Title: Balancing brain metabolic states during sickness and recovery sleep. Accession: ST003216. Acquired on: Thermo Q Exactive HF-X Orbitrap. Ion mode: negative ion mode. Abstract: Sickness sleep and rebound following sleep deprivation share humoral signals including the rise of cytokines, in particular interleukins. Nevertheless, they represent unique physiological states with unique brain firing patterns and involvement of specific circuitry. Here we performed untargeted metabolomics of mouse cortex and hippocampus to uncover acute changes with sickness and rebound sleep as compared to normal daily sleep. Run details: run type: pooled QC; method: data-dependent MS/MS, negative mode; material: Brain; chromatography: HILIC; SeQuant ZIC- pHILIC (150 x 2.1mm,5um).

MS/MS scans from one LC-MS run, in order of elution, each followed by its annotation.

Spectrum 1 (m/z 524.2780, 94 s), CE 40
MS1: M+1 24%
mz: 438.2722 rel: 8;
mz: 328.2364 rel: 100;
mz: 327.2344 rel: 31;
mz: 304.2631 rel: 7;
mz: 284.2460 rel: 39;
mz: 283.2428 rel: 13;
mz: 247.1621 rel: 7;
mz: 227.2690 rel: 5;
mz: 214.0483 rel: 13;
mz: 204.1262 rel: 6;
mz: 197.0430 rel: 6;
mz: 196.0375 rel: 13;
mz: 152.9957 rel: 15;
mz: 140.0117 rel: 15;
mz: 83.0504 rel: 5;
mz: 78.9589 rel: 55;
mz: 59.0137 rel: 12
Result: Lipid: LPE 22:6 (C27H44NO7P, [M-H]-).
Peaks: 283.2428: C21H31- | 214.0483: C5H13NO6P- | 196.0375: C5H11NO5P- | 152.9957: C3H6O5P- | 140.0117: C2H7NO4P- | 83.0504: C5H7O- | 78.9589: O3P- | 59.0137: C2H3O2-

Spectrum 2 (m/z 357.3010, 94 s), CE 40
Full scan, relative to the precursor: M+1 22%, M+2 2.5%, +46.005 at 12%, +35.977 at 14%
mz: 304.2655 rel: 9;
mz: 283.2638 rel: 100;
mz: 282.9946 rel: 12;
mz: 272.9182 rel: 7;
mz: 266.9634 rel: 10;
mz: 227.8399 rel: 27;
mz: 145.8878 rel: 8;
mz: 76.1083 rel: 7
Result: Composition C21H41O4-; not identified further. Estimated probability 1.00.
Peaks: 283.2638: C18H35O2- (loss of C3H6O2)

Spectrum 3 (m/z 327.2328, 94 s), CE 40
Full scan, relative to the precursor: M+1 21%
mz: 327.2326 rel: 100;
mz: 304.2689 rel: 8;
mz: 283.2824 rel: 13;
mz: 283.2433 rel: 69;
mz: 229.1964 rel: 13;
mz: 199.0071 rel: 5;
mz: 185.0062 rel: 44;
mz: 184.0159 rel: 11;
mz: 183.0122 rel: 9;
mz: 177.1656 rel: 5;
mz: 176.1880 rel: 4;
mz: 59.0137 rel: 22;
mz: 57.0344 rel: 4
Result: Composition C22H31O2-; not identified further. Class: Fatty Acyls. May be an in-source fragment. Estimated probability 1.00.
Peaks: 327.2326: precursor | 283.2433: C21H31- (loss of CO2) | 229.1964: C17H25- (loss of C5H6O2) | 177.1656: C13H21- | 59.0137: C2H3O2- | 57.0344: C3H5O-

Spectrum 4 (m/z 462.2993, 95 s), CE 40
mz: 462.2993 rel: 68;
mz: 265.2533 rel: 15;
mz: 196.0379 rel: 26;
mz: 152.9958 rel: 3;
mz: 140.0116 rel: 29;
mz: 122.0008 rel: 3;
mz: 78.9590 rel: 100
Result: Ion C23H45NO6P-, likely [M-H]- of C23H46NO6P; structure open. Class: Glycerophospholipids. Estimated probability 0.99.
Peaks: 462.2993: precursor | 265.2533: C18H33O- | 196.0379: C5H11NO5P- | 140.0116: C2H7NO4P- | 78.9590: O3P-

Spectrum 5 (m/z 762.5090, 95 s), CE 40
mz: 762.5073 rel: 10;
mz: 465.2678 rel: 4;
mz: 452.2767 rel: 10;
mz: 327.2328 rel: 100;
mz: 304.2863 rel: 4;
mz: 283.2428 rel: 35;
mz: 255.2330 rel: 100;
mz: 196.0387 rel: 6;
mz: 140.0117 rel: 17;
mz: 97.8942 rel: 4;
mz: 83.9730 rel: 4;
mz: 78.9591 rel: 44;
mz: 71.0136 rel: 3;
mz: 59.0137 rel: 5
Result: [M-H]- of PE 16:0_22:6, C43H74NO8P (rule-based lipid annotation).
Peaks: 762.5073: precursor | 452.2767: C21H43NO7P- | 327.2328: C22H31O2- | 304.2863: C17H38NO3- | 283.2428: C21H31- | 255.2330: C16H31O2- | 196.0387: C5H11NO5P- | 140.0117: C2H7NO4P- | 78.9591: O3P- | 59.0137: C2H3O2-

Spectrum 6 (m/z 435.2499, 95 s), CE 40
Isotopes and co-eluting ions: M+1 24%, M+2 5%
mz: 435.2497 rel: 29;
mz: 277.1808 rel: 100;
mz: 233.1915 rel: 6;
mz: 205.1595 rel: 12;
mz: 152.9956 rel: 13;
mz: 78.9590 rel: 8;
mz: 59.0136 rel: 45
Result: Ion C23H35N2O6-, likely [M-H]- of C23H36N2O6; structure open. Class: Carboxylic acids and derivatives. Estimated probability 0.95.
Ranked candidates for C23H36N2O6 [M-H]-: CC(C)(C)c1cc(CCC(=O)OCCNC(=O)C(=O)NCCO)cc(C(C)(C)C)c1O (in silico): 22% | other: 78%
Peaks: 435.2497: precursor | 277.1808: C17H25O3- | 233.1915: C16H25O- | 205.1595: C14H21O- | 59.0136: C2H3O2-

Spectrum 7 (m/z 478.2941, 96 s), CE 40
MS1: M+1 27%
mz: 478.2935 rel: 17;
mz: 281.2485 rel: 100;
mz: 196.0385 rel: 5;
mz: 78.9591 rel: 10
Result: lysophosphatidylethanolamine; LPE 18:1; C23H46NO7P; [M-H]-.
Peaks: 478.2935: precursor | 281.2485: C18H33O2- | 196.0385: C5H11NO5P- | 78.9591: O3P-

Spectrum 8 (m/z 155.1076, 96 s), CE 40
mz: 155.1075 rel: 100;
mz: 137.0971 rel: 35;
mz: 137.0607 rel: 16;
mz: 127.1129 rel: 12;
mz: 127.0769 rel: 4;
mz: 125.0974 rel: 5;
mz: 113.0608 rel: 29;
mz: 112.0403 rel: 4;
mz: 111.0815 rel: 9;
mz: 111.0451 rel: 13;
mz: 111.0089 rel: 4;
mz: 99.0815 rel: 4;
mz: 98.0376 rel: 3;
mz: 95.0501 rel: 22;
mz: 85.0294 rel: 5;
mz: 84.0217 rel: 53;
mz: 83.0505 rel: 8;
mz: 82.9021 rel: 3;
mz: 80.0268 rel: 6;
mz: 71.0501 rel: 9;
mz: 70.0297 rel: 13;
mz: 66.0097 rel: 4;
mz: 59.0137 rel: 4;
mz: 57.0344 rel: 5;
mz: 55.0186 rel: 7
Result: Composition C9H15O2-; not identified further. Estimated probability 1.00.
Peaks: 155.1075: precursor | 137.0971: C9H13O- (loss of H2O) | 127.1129: C8H15O- (loss of CO) | 127.0769: C7H11O2- (loss of C2H4) | 125.0974: C8H13O- (loss of CH2O) | 113.0608: C6H9O2- (loss of C3H6) | 111.0815: C7H11O- (loss of C2H4O) | 111.0451: C6H7O2- (loss of C3H8) | 99.0815: C6H11O- (loss of C3H4O) | 95.0501: C6H7O- (loss of C3H8O) | 85.0294: C4H5O2- (loss of C5H10) | 83.0505: C5H7O- (loss of C4H8O) | 80.0268: C5H4O-• | 71.0501: C4H7O- (loss of C5H8O) | 59.0137: C2H3O2- (loss of C7H12) | 57.0344: C3H5O- (loss of C6H10O) | 55.0186: C3H3O-
